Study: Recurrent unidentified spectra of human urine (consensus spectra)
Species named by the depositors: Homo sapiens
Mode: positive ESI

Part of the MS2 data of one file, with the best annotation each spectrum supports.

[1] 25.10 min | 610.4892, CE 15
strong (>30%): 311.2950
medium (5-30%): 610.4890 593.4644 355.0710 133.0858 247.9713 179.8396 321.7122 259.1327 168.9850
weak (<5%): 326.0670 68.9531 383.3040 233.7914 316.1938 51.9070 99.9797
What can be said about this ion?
Likely formula C32H64O9 ([M+NH4]+, ion C32H68NO9+). Class: Fatty Acyls. (p = 0.94).
Assigned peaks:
- 259.1327 C16H19O3+
- 311.2950 C20H39O2+
- 593.4644 C32H65O9+
- 610.4890 C32H68NO9+ precursor
Structure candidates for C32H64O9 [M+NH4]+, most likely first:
- CCCCCCCCCCCCCCCCCC(=O)OCCOCCOCCOCCOCCOCCOCCO, p=45%
- something else, p=55%

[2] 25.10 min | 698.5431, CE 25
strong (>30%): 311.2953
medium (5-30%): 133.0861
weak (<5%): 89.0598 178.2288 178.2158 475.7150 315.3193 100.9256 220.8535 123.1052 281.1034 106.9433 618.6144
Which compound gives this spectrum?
Likely formula C36H72O11 ([M+NH4]+, ion C36H76NO11+). Class: Fatty Acyls. (p = 0.95).
Assigned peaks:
- 89.0598 C4H9O2+
- 133.0861 C6H13O3+
- 311.2953 C20H39O2+
Structure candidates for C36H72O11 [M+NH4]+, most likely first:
- CCCCCCCCCCCCCCCCCC(=O)OCCOCCOCCOCCOCCOCCOCCOCCOCCO, p=49%
- something else, p=51%

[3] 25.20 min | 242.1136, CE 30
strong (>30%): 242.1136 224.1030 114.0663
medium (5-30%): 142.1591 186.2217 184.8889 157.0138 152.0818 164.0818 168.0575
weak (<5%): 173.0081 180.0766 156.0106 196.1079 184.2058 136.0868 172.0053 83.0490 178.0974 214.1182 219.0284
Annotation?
Ion formula C10H16N3O4+; adduct and structure open. (p = 0.98).
Assigned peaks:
- 83.0490 C5H7O+
- 114.0663 C4H8N3O+
- 136.0868 C7H10N3+
- 152.0818 C7H10N3O+
- 164.0818 C8H10N3O+
- 178.0974 C9H12N3O+
- 180.0766 C8H10N3O2+
- 196.1079 C9H14N3O2+
- 214.1182 C9H16N3O3+
- 224.1030 C10H14N3O3+
- 242.1136 C10H16N3O4+ precursor

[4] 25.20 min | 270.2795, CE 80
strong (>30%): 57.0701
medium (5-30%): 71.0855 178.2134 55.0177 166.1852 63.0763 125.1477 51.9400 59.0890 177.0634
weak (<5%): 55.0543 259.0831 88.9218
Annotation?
Ion formula C17H36NO+; adduct and structure open. (p = 0.99).
Assigned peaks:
- 55.0177 C3H3O+
- 55.0543 C4H7+
- 57.0701 C4H9+
- 71.0855 C5H11+

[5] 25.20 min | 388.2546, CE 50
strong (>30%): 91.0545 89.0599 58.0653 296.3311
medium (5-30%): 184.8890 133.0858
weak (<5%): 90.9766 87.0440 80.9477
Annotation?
Ion formula C16H38NO9+; adduct and structure open. Class: Organooxygen compounds. (p = 0.98).
Assigned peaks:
- 87.0440 C4H7O2+
- 89.0599 C4H9O2+
- 91.0545 C7H7+
- 133.0858 C6H13O3+

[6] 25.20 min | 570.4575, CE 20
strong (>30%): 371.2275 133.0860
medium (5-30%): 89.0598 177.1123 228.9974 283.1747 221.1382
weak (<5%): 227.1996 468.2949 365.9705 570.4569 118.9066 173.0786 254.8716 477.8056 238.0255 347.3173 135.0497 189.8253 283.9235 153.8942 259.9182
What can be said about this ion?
Likely formula C29H60O9 ([M+NH4]+, ion C29H64NO9+). (p = 0.91).
Assigned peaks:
- 89.0598 C4H9O2+
- 133.0860 C6H13O3+
- 177.1123 C8H17O4+
- 221.1382 C10H21O5+
- 283.1747 C12H27O7+
- 371.2275 C16H35O9+
- 570.4569 C29H64NO9+ precursor
Structure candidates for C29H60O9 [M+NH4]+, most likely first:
- CCCCCCCCCCCC(C)OCCOCCOCCOCCOCCOCCOCCOCCO, p=23%
- CCCCCCCCCCCCCOCCOCCOCCOCCOCCOCCOCCOCCO, p=6%
- CCCCCCC(CCCCCC)OCCOCCOCCOCCOCCOCCOCCOCCO (in silico), p=3%
- something else, p=68%

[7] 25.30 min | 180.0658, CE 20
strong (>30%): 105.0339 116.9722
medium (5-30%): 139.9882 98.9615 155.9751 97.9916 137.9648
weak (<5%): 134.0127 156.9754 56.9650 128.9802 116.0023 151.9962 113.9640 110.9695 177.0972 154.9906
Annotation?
Ion formula C9H10NO3+; adduct and structure open. (p = 1.00).
Assigned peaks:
- 105.0339 C7H5O+

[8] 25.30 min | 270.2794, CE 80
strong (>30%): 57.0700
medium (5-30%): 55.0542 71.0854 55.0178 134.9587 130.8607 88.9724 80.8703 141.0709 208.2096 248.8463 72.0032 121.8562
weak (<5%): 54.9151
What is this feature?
Ion formula C17H36NO+; adduct and structure open. (p = 0.99).
Assigned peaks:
- 55.0178 C3H3O+
- 55.0542 C4H7+
- 57.0700 C4H9+
- 71.0854 C5H11+
